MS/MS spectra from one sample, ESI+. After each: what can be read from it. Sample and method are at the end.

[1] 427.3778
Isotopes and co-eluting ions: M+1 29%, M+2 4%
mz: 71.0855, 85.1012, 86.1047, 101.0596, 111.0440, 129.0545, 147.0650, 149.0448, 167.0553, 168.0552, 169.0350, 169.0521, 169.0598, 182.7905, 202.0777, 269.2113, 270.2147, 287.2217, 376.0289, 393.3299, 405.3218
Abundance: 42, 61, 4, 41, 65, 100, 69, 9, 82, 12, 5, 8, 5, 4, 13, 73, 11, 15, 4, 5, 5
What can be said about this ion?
Ion C26H51O4+, likely [M+H]+ of C26H50O4; structure open. Class: Fatty Acyls. Confidence 0.99. Elutes at 2.9 min. CE 25.
Peak assignments: m/z 287.2217 C16H31O4+ (C10H20 lost); m/z 269.2113 C16H29O3+ (C10H22O lost); m/z 147.0650 C6H11O4+; m/z 129.0545 C6H9O3+; m/z 111.0440 C6H7O2+; m/z 101.0596 C5H9O2+; m/z 85.1012 C6H13+; m/z 71.0855 C5H11+
Possible structures for C26H50O4 [M+H]+ (probability): bis(8-methylnonyl) hexanedioate, CC(C)CCCCCCCOC(=O)CCCCC(=O)OCCCCCCCC(C)C (0.21); didecyl hexanedioate, CCCCCCCCCCOC(=O)CCCCC(=O)OCCCCCCCCCC (0.05); CC(C)CCCC(C)CCOC(=O)CCCCC(=O)OCCC(C)CCCC(C)C (in silico) (0.04); bis(5-methyl-2-propan-2-ylhexyl) hexanedioate, CC(C)CCC(COC(=O)CCCCC(=O)OCC(CCC(C)C)C(C)C)C(C)C (0.04); bis(2-ethyloctyl) hexanedioate, CCCCCCC(CC)COC(=O)CCCCC(=O)OCC(CC)CCCCCC (0.04); not listed (0.62)

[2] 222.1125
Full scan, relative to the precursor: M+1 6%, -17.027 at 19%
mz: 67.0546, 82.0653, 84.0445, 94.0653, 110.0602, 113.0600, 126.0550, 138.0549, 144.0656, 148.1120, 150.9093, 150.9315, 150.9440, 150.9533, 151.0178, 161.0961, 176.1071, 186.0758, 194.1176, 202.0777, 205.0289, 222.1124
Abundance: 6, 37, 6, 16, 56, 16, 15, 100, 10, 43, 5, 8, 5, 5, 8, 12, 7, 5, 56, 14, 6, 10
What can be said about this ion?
Ion C12H16NO3+, likely [M+H]+ of C12H15NO3; structure open. Confidence 0.78. Elutes at 2.9 min. CE 25.
Peak assignments: m/z 222.1124 precursor; m/z 194.1176 C11H16NO2+ (CO lost); m/z 176.1071 C11H14NO+ (CH2O2 lost); m/z 161.0961 C11H13O+ (CH3NO2 lost); m/z 148.1120 C10H14N+ (C2H2O3 lost); m/z 144.0656 C6H10NO3+ (C6H6 lost); m/z 138.0549 C7H8NO2+ (C5H8O lost); m/z 126.0550 C6H8NO2+ (C6H8O lost); m/z 113.0600 C6H9O2+ (C6H7NO lost); m/z 110.0602 C6H8NO+ (C6H8O2 lost); m/z 94.0653 C6H8N+ (C6H8O3 lost); m/z 84.0445 C4H6NO+ (C8H10O2 lost); m/z 82.0653 C5H8N+ (C7H8O3 lost); m/z 67.0546 C5H7+ (C7H9NO3 lost)
Possible structures for C12H15NO3 [M+H]+ (probability): CCC(C)C1C(=O)OCc2ccc(C=O)n21 (0.24); Cc1ccc(C=O)n1C1C(=O)OC(C)C1C (in silico) (0.03); not listed (0.73)

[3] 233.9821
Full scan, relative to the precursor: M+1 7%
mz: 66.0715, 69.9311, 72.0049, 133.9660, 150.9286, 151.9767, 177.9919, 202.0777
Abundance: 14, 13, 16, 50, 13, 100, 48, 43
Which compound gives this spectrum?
Unassigned. Elutes at 3.0 min. CE 25.

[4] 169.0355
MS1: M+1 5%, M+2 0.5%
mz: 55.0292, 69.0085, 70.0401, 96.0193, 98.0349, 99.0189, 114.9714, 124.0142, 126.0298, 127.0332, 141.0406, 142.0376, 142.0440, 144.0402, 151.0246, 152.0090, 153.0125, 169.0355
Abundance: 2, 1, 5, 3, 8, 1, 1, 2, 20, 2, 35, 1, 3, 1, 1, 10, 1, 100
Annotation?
Level 2: Uric acid | C5H4N4O3 | [M+H]+ | Oc1nc2c(O)nc(O)nc2[nH]1. (Organoheterocyclic compounds > Imidazopyrimidines). Elutes at 3.1 min. CE 25.
Peak assignments: m/z 169.0355 precursor; m/z 151.0246 C5H3N4O2+ (H2O lost); m/z 141.0406 C4H5N4O2+ (CO lost); m/z 126.0298 C4H4N3O2+ (HNCO lost); m/z 124.0142 C4H2N3O2+ (CH3NO lost); m/z 99.0189 C3H3N2O2+ (C2H2N2O lost); m/z 98.0349 C3H4N3O+ (C2HNO2 lost); m/z 96.0193 C3H2N3O+ (C2H3NO2 lost); m/z 69.0085 C2HN2O+ (C3H4N2O2 lost); m/z 55.0292 C2H3N2+ (C3H2N2O3 lost)

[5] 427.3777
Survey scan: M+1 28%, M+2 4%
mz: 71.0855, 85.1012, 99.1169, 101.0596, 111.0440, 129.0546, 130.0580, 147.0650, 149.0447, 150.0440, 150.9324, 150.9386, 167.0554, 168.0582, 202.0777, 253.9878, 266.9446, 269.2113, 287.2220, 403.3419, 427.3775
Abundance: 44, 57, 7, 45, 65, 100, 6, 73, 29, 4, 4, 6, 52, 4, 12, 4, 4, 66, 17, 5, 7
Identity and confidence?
Ion C26H51O4+, likely [M+H]+ of C26H50O4; structure open. Class: Fatty Acyls. Confidence 0.99. Elutes at 3.2 min. CE 25.
Peak assignments: m/z 427.3775 precursor; m/z 287.2220 C16H31O4+ (C10H20 lost); m/z 269.2113 C16H29O3+ (C10H22O lost); m/z 147.0650 C6H11O4+; m/z 129.0546 C6H9O3+; m/z 111.0440 C6H7O2+; m/z 101.0596 C5H9O2+; m/z 99.1169 C7H15+; m/z 85.1012 C6H13+; m/z 71.0855 C5H11+
Possible structures for C26H50O4 [M+H]+ (probability): bis(8-methylnonyl) hexanedioate, CC(C)CCCCCCCOC(=O)CCCCC(=O)OCCCCCCCC(C)C (0.21); didecyl hexanedioate, CCCCCCCCCCOC(=O)CCCCC(=O)OCCCCCCCCCC (0.05); CC(C)CCCC(C)CCOC(=O)CCCCC(=O)OCCC(C)CCCC(C)C (in silico) (0.04); bis(5-methyl-2-propan-2-ylhexyl) hexanedioate, CC(C)CCC(COC(=O)CCCCC(=O)OCC(CCC(C)C)C(C)C)C(C)C (0.04); bis(2-ethyloctyl) hexanedioate, CCCCCCC(CC)COC(=O)CCCCC(=O)OCC(CC)CCCCCC (0.04); not listed (0.62)

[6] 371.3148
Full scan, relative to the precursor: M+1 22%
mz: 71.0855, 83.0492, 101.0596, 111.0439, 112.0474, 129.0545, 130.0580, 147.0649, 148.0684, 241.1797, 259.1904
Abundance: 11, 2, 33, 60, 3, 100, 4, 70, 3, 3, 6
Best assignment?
C22H42O4, seen as [M+H]+. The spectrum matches Di(2-ethylhexyl) adipate, CCCCC(CC)COC(=O)CCCCC(=O)OCC(CC)CCCC (MSI level 2). Compound class: Lipids and lipid-like molecules > Fatty Acyls. Elutes at 3.2 min. CE 25.
Peak assignments: m/z 259.1904 C14H27O4+ from *OC(=O)CCCCC(=O)OCC(CC)CCCC; m/z 241.1797 C14H25O3+ from *C(=O)CCCCC(=O)OCC(CC)CCCC; m/z 147.0649 C6H11O4+; m/z 129.0545 C6H9O3+; m/z 111.0439 C6H7O2+; m/z 101.0596 C5H9O2+; m/z 83.0492 C5H7O+; m/z 71.0855 C5H11+

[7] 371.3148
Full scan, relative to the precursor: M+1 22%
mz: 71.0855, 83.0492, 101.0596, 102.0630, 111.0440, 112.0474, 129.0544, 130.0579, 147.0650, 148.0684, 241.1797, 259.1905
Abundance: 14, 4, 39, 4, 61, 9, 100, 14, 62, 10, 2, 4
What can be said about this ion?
[M+H]+, C22H42O4, CCCCC(CC)COC(=O)CCCCC(=O)OCC(CC)CCCC, Di(2-ethylhexyl) adipate [level 2]. Belongs to Fatty Acyls. Elutes at 3.2 min. CE 25.
Peak assignments: m/z 259.1905 C14H27O4+ from *OC(=O)CCCCC(=O)OCC(CC)CCCC; m/z 241.1797 C14H25O3+ from *C(=O)CCCCC(=O)OCC(CC)CCCC; m/z 147.0650 C6H11O4+; m/z 129.0544 C6H9O3+; m/z 111.0440 C6H7O2+; m/z 101.0596 C5H9O2+; m/z 83.0492 C5H7O+; m/z 71.0855 C5H11+

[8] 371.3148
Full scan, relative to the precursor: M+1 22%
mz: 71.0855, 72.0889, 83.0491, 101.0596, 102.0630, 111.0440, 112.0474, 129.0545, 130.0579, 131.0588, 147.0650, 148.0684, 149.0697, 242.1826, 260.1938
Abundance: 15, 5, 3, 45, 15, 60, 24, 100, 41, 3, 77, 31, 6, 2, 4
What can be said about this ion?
Level 3: C22H42O4 | [M+H]+ | Di(2-ethylhexyl) adipate or isomer | CCCCC(CC)COC(=O)CCCCC(=O)OCC(CC)CCCC. (Fatty Acyls). Elutes at 3.2 min. CE 25.
Peak assignments: m/z 147.0650 C6H11O4+; m/z 129.0545 C6H9O3+; m/z 111.0440 C6H7O2+; m/z 101.0596 C5H9O2+; m/z 83.0491 C5H7O+; m/z 71.0855 C5H11+

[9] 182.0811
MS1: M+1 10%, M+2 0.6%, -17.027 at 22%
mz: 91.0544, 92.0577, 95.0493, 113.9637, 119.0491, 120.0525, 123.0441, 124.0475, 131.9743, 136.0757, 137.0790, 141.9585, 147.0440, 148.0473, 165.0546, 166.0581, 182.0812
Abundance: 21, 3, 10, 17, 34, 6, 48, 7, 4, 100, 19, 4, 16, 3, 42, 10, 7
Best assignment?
Composition C9H12NO3+; not identified further. Class: Carboxylic acids and derivatives. Confidence 1.00. Elutes at 3.2 min. CE 25.
Peak assignments: m/z 182.0812 precursor; m/z 165.0546 C9H9O3+ (NH3 lost); m/z 147.0440 C9H7O2+ (H2O + NH3 lost); m/z 136.0757 C8H10NO+ (CH2O2 lost); m/z 123.0441 C7H7O2+ (C2H5NO lost); m/z 119.0491 C8H7O+ (CH5NO2 lost); m/z 95.0493 C6H7O+ (C3H5NO2 lost); m/z 91.0544 C7H7+ (C2H5NO3 lost)

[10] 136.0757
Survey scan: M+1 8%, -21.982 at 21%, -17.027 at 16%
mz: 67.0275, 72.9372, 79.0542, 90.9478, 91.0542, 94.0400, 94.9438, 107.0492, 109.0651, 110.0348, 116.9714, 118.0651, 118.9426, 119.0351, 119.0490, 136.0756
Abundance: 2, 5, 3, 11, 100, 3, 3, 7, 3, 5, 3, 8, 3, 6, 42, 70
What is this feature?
Composition C8H10NO+; not identified further. Possibly formed in the source. Confidence 1.00. Elutes at 3.3 min. CE 25.
Peak assignments: m/z 136.0756 precursor; m/z 119.0490 C8H7O+ (NH3 lost); m/z 118.0651 C8H8N+ (H2O lost); m/z 107.0492 C7H7O+ (CH3N lost); m/z 91.0542 C7H7+ (CH3NO lost)

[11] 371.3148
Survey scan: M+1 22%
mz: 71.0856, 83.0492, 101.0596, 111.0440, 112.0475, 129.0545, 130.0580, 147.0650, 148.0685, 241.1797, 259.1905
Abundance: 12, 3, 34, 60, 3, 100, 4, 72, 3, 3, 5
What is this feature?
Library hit: Di(2-ethylhexyl) adipate; C22H42O4; [M+H]+; CCCCC(CC)COC(=O)CCCCC(=O)OCC(CC)CCCC. (Lipids and lipid-like molecules > Fatty Acyls). Elutes at 3.3 min. CE 25.
Peak assignments: m/z 259.1905 C14H27O4+ from *OC(=O)CCCCC(=O)OCC(CC)CCCC; m/z 241.1797 C14H25O3+ from *C(=O)CCCCC(=O)OCC(CC)CCCC; m/z 147.0650 C6H11O4+; m/z 129.0545 C6H9O3+; m/z 111.0440 C6H7O2+; m/z 101.0596 C5H9O2+; m/z 83.0492 C5H7O+; m/z 71.0856 C5H11+

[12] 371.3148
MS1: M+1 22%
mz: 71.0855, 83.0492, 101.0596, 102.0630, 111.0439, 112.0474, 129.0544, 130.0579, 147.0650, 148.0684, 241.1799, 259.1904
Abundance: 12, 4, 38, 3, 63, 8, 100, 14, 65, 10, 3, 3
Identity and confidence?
C22H42O4, seen as [M+H]+. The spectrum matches Di(2-ethylhexyl) adipate, CCCCC(CC)COC(=O)CCCCC(=O)OCC(CC)CCCC (MSI level 2). Belongs to Fatty Acyls. Elutes at 3.3 min. CE 25.
Peak assignments: m/z 259.1904 C14H27O4+ from *OC(=O)CCCCC(=O)OCC(CC)CCCC; m/z 241.1799 C14H25O3+ from *C(=O)CCCCC(=O)OCC(CC)CCCC; m/z 147.0650 C6H11O4+; m/z 129.0544 C6H9O3+; m/z 111.0439 C6H7O2+; m/z 101.0596 C5H9O2+; m/z 83.0492 C5H7O+; m/z 71.0855 C5H11+

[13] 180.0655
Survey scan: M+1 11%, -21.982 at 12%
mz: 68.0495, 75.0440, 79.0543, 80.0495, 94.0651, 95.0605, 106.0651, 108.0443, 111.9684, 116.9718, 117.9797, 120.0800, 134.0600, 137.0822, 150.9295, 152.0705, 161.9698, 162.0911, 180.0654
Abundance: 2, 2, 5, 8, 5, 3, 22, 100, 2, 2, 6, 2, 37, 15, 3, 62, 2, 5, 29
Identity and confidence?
Composition C9H10NO3+; not identified further. Confidence 1.00. Elutes at 3.3 min. CE 25.
Peak assignments: m/z 180.0654 precursor; m/z 152.0705 C8H10NO2+ (CO lost); m/z 134.0600 C8H8NO+ (CH2O2 lost); m/z 108.0443 C6H6NO+ (C3H4O2 lost); m/z 106.0651 C7H8N+ (C2H2O3 lost); m/z 94.0651 C6H8N+ (C3H2O3 lost); m/z 80.0495 C5H6N+ (C4H4O3 lost); m/z 79.0543 C6H7+ (C3H3NO3 lost)
Possible structures (probability): 2-[2-formyl-5-(hydroxymethyl)pyrrol-1-yl]propanoic acid, CC(C(=O)O)n1c(C=O)ccc1CO as [M+H-H2O]+ (in silico) (0.13); CC1C(=O)OCc2ccc(C=O)n21 as [M+H]+ (0.11); not listed (0.76)

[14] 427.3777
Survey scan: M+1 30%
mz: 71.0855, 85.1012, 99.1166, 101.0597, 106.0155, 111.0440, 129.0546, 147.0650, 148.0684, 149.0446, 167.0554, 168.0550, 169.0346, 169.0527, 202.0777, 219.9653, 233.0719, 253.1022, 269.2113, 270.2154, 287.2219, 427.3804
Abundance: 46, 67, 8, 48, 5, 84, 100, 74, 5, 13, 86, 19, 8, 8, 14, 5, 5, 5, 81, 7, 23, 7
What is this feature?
Ion C26H51O4+, likely [M+H]+ of C26H50O4; structure open. Class: Fatty Acyls. Confidence 0.99. Elutes at 3.4 min. CE 25.
Peak assignments: m/z 427.3804 precursor; m/z 287.2219 C16H31O4+ (C10H20 lost); m/z 269.2113 C16H29O3+ (C10H22O lost); m/z 147.0650 C6H11O4+; m/z 129.0546 C6H9O3+; m/z 111.0440 C6H7O2+; m/z 101.0597 C5H9O2+; m/z 99.1166 C7H15+; m/z 85.1012 C6H13+; m/z 71.0855 C5H11+
Possible structures for C26H50O4 [M+H]+ (probability): bis(8-methylnonyl) hexanedioate, CC(C)CCCCCCCOC(=O)CCCCC(=O)OCCCCCCCC(C)C (0.21); didecyl hexanedioate, CCCCCCCCCCOC(=O)CCCCC(=O)OCCCCCCCCCC (0.05); CC(C)CCCC(C)CCOC(=O)CCCCC(=O)OCCC(C)CCCC(C)C (in silico) (0.04); bis(5-methyl-2-propan-2-ylhexyl) hexanedioate, CC(C)CCC(COC(=O)CCCCC(=O)OCC(CCC(C)C)C(C)C)C(C)C (0.04); bis(2-ethyloctyl) hexanedioate, CCCCCCC(CC)COC(=O)CCCCC(=O)OCC(CC)CCCCCC (0.04); not listed (0.62)

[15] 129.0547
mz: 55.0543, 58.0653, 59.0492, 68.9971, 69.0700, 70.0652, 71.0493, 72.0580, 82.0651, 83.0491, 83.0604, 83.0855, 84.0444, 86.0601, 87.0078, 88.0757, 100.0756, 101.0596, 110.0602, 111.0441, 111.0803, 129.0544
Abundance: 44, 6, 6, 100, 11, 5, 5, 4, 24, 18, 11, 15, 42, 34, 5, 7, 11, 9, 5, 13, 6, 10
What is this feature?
Composition C6H9O3+; not identified further. Possibly formed in the source. Confidence 0.92. Elutes at 3.5 min. CE 25.
Peak assignments: m/z 129.0544 precursor; m/z 111.0441 C6H7O2+ (H2O lost); m/z 101.0596 C5H9O2+ (CO lost); m/z 87.0078 C3H3O3+ (C3H6 lost); m/z 83.0491 C5H7O+ (CH2O2 lost); m/z 71.0493 C4H7O+ (C2H2O2 lost); m/z 68.9971 C3HO2+ (C3H8O lost); m/z 59.0492 C3H7O+ (C3H2O2 lost); m/z 55.0543 C4H7+ (C2H2O3 lost)

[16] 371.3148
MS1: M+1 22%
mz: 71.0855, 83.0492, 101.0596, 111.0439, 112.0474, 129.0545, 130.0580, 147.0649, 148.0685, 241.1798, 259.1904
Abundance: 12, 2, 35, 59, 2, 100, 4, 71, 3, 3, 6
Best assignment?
[M+H]+ of Di(2-ethylhexyl) adipate (C22H42O4); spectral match. CCCCC(CC)COC(=O)CCCCC(=O)OCC(CC)CCCC. Compound class: Fatty Acyls. Elutes at 3.5 min. CE 25.
Peak assignments: m/z 259.1904 C14H27O4+ from *OC(=O)CCCCC(=O)OCC(CC)CCCC; m/z 241.1798 C14H25O3+ from *C(=O)CCCCC(=O)OCC(CC)CCCC; m/z 147.0649 C6H11O4+; m/z 129.0545 C6H9O3+; m/z 111.0439 C6H7O2+; m/z 101.0596 C5H9O2+; m/z 83.0492 C5H7O+; m/z 71.0855 C5H11+

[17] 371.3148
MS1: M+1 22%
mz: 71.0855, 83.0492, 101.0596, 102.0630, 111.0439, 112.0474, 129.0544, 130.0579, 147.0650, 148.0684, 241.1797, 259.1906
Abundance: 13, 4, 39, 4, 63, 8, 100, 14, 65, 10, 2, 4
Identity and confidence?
Level 2: Di(2-ethylhexyl) adipate | C22H42O4 | [M+H]+ | CCCCC(CC)COC(=O)CCCCC(=O)OCC(CC)CCCC. Compound class: Fatty Acyls. Elutes at 3.5 min. CE 25.
Peak assignments: m/z 259.1906 C14H27O4+ from *OC(=O)CCCCC(=O)OCC(CC)CCCC; m/z 241.1797 C14H25O3+ from *C(=O)CCCCC(=O)OCC(CC)CCCC; m/z 147.0650 C6H11O4+; m/z 129.0544 C6H9O3+; m/z 111.0439 C6H7O2+; m/z 101.0596 C5H9O2+; m/z 83.0492 C5H7O+; m/z 71.0855 C5H11+

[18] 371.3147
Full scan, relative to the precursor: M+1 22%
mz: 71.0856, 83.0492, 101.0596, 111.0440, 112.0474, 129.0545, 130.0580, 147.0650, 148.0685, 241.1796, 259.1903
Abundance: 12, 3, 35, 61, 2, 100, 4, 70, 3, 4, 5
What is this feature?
Putatively Di(2-ethylhexyl) adipate (C22H42O4, [M+H]+): C(CC)CC(CC)COC(=O)CCCCC(=O)OCC(CC)CCCC. Belongs to Lipids and lipid-like molecules > Fatty Acyls. Elutes at 3.6 min. CE 25.
Peak assignments: m/z 259.1903 C14H27O4+ from *OC(=O)CCCCC(=O)OCC(CC)CCCC; m/z 241.1796 C14H25O3+ from *C(=O)CCCCC(=O)OCC(CC)CCCC; m/z 147.0650 C6H11O4+; m/z 129.0545 C6H9O3+; m/z 111.0440 C6H7O2+; m/z 101.0596 C5H9O2+; m/z 83.0492 C5H7O+; m/z 71.0856 C5H11+

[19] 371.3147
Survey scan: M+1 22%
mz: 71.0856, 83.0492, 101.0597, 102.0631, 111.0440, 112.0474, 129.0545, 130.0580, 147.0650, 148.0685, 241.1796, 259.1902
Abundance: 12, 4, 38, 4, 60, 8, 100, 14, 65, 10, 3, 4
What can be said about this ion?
Level 2: Di(2-ethylhexyl) adipate | C22H42O4 | [M+H]+ | CCCCC(CC)COC(=O)CCCCC(=O)OCC(CC)CCCC. Belongs to Fatty Acyls. Elutes at 3.6 min. CE 25.
Peak assignments: m/z 259.1902 C14H27O4+ from *OC(=O)CCCCC(=O)OCC(CC)CCCC; m/z 241.1796 C14H25O3+ from *C(=O)CCCCC(=O)OCC(CC)CCCC; m/z 147.0650 C6H11O4+; m/z 129.0545 C6H9O3+; m/z 111.0440 C6H7O2+; m/z 101.0597 C5H9O2+; m/z 83.0492 C5H7O+; m/z 71.0856 C5H11+

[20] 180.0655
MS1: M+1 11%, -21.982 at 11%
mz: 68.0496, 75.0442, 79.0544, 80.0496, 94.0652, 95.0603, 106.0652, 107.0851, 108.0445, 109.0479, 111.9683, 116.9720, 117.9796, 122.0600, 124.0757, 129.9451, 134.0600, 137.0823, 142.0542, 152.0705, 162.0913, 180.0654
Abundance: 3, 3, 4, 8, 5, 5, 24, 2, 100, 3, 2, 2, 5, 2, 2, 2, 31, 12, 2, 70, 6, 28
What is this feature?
Composition C9H10NO3+; not identified further. Confidence 1.00. Elutes at 3.7 min. CE 25.
Peak assignments: m/z 180.0654 precursor; m/z 152.0705 C8H10NO2+ (CO lost); m/z 134.0600 C8H8NO+ (CH2O2 lost); m/z 108.0445 C6H6NO+ (C3H4O2 lost); m/z 106.0652 C7H8N+ (C2H2O3 lost); m/z 94.0652 C6H8N+ (C3H2O3 lost); m/z 80.0496 C5H6N+ (C4H4O3 lost); m/z 79.0544 C6H7+ (C3H3NO3 lost)
Possible structures (probability): 2-[2-formyl-5-(hydroxymethyl)pyrrol-1-yl]propanoic acid, CC(C(=O)O)n1c(C=O)ccc1CO as [M+H-H2O]+ (in silico) (0.13); CC1C(=O)OCc2ccc(C=O)n21 as [M+H]+ (0.11); not listed (0.76)

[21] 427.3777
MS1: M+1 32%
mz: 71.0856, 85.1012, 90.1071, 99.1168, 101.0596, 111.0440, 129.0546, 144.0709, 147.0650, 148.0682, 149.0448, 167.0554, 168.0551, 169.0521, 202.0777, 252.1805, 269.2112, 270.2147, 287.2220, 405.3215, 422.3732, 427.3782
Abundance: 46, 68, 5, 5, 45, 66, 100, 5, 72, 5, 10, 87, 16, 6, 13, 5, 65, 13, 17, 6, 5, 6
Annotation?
Ion C26H51O4+, likely [M+H]+ of C26H50O4; structure open. Class: Fatty Acyls. Confidence 0.99. Elutes at 3.7 min. CE 25.
Peak assignments: m/z 427.3782 precursor; m/z 287.2220 C16H31O4+ (C10H20 lost); m/z 269.2112 C16H29O3+ (C10H22O lost); m/z 147.0650 C6H11O4+; m/z 129.0546 C6H9O3+; m/z 111.0440 C6H7O2+; m/z 101.0596 C5H9O2+; m/z 99.1168 C7H15+; m/z 85.1012 C6H13+; m/z 71.0856 C5H11+
Possible structures for C26H50O4 [M+H]+ (probability): bis(8-methylnonyl) hexanedioate, CC(C)CCCCCCCOC(=O)CCCCC(=O)OCCCCCCCC(C)C (0.21); didecyl hexanedioate, CCCCCCCCCCOC(=O)CCCCC(=O)OCCCCCCCCCC (0.05); CC(C)CCCC(C)CCOC(=O)CCCCC(=O)OCCC(C)CCCC(C)C (in silico) (0.04); bis(5-methyl-2-propan-2-ylhexyl) hexanedioate, CC(C)CCC(COC(=O)CCCCC(=O)OCC(CCC(C)C)C(C)C)C(C)C (0.04); bis(2-ethyloctyl) hexanedioate, CCCCCCC(CC)COC(=O)CCCCC(=O)OCC(CC)CCCCCC (0.04); not listed (0.62)

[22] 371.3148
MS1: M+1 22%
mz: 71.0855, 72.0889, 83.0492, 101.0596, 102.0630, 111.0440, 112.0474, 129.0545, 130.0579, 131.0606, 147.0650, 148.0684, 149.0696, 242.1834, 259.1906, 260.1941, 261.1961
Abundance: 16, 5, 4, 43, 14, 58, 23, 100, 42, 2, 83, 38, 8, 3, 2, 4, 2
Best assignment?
Level 3: C22H42O4 | [M+H]+ | Di(2-ethylhexyl) adipate or isomer | CCCCC(CC)COC(=O)CCCCC(=O)OCC(CC)CCCC. Compound class: Lipids and lipid-like molecules > Fatty Acyls. Elutes at 3.8 min. CE 25.
Peak assignments: m/z 259.1906 C14H27O4+ (C8H16 lost); m/z 147.0650 C6H11O4+; m/z 129.0545 C6H9O3+; m/z 111.0440 C6H7O2+; m/z 101.0596 C5H9O2+; m/z 83.0492 C5H7O+; m/z 71.0855 C5H11+

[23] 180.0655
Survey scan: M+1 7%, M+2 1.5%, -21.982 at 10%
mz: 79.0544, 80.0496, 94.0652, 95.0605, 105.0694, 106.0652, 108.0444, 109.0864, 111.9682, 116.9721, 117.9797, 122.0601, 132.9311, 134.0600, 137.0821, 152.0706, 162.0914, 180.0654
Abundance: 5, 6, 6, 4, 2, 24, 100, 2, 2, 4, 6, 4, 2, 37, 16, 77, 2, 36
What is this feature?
Composition C9H10NO3+; not identified further. Confidence 1.00. Elutes at 3.8 min. CE 25.
Peak assignments: m/z 180.0654 precursor; m/z 152.0706 C8H10NO2+ (CO lost); m/z 134.0600 C8H8NO+ (CH2O2 lost); m/z 108.0444 C6H6NO+ (C3H4O2 lost); m/z 106.0652 C7H8N+ (C2H2O3 lost); m/z 94.0652 C6H8N+ (C3H2O3 lost); m/z 80.0496 C5H6N+ (C4H4O3 lost); m/z 79.0544 C6H7+ (C3H3NO3 lost)
Possible structures (probability): 2-[2-formyl-5-(hydroxymethyl)pyrrol-1-yl]propanoic acid, CC(C(=O)O)n1c(C=O)ccc1CO as [M+H-H2O]+ (in silico) (0.13); CC1C(=O)OCc2ccc(C=O)n21 as [M+H]+ (0.11); not listed (0.76)

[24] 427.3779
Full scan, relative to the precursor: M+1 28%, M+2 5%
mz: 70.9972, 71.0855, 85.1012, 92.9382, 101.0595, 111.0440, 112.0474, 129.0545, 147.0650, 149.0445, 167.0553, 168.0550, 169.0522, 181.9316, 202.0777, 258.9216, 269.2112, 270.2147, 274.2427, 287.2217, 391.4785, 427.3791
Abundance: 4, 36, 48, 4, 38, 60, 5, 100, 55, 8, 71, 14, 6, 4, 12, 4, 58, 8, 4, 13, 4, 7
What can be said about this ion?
Ion C26H51O4+, likely [M+H]+ of C26H50O4; structure open. Class: Fatty Acyls. Confidence 0.99. Elutes at 3.8 min. CE 25.
Peak assignments: m/z 427.3791 precursor; m/z 287.2217 C16H31O4+ (C10H20 lost); m/z 269.2112 C16H29O3+ (C10H22O lost); m/z 147.0650 C6H11O4+; m/z 129.0545 C6H9O3+; m/z 111.0440 C6H7O2+; m/z 101.0595 C5H9O2+; m/z 85.1012 C6H13+; m/z 71.0855 C5H11+
Possible structures for C26H50O4 [M+H]+ (probability): bis(8-methylnonyl) hexanedioate, CC(C)CCCCCCCOC(=O)CCCCC(=O)OCCCCCCCC(C)C (0.21); didecyl hexanedioate, CCCCCCCCCCOC(=O)CCCCC(=O)OCCCCCCCCCC (0.05); CC(C)CCCC(C)CCOC(=O)CCCCC(=O)OCCC(C)CCCC(C)C (in silico) (0.04); bis(5-methyl-2-propan-2-ylhexyl) hexanedioate, CC(C)CCC(COC(=O)CCCCC(=O)OCC(CCC(C)C)C(C)C)C(C)C (0.04); bis(2-ethyloctyl) hexanedioate, CCCCCCC(CC)COC(=O)CCCCC(=O)OCC(CC)CCCCCC (0.04); not listed (0.62)

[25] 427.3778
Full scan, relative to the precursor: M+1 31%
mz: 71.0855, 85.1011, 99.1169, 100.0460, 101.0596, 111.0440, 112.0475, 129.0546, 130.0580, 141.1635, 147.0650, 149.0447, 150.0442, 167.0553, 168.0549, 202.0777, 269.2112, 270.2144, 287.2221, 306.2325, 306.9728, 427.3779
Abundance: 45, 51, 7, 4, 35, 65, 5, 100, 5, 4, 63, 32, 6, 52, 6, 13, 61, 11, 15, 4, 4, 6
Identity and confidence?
Ion C26H51O4+, likely [M+H]+ of C26H50O4; structure open. Class: Fatty Acyls. Confidence 0.99. Elutes at 3.9 min. CE 25.
Peak assignments: m/z 427.3779 precursor; m/z 287.2221 C16H31O4+ (C10H20 lost); m/z 269.2112 C16H29O3+ (C10H22O lost); m/z 147.0650 C6H11O4+; m/z 129.0546 C6H9O3+; m/z 111.0440 C6H7O2+; m/z 101.0596 C5H9O2+; m/z 99.1169 C7H15+; m/z 85.1011 C6H13+; m/z 71.0855 C5H11+
Possible structures for C26H50O4 [M+H]+ (probability): bis(8-methylnonyl) hexanedioate, CC(C)CCCCCCCOC(=O)CCCCC(=O)OCCCCCCCC(C)C (0.21); didecyl hexanedioate, CCCCCCCCCCOC(=O)CCCCC(=O)OCCCCCCCCCC (0.05); CC(C)CCCC(C)CCOC(=O)CCCCC(=O)OCCC(C)CCCC(C)C (in silico) (0.04); bis(5-methyl-2-propan-2-ylhexyl) hexanedioate, CC(C)CCC(COC(=O)CCCCC(=O)OCC(CCC(C)C)C(C)C)C(C)C (0.04); bis(2-ethyloctyl) hexanedioate, CCCCCCC(CC)COC(=O)CCCCC(=O)OCC(CC)CCCCCC (0.04); not listed (0.62)

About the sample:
Sample origin: Homo sapiens
Acquired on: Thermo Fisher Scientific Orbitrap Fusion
This injection: material: infant stool; clinical group: maternal vitamin D sufficient (25-D >45 ng/mL); extract: methanol; chromatography: Reversed phase; Phenomenex Luna C18 (100 mm x 1 mm, 3-micron, 100 angstrom Pore); sample source: Infant Stool MS Ionization
Title: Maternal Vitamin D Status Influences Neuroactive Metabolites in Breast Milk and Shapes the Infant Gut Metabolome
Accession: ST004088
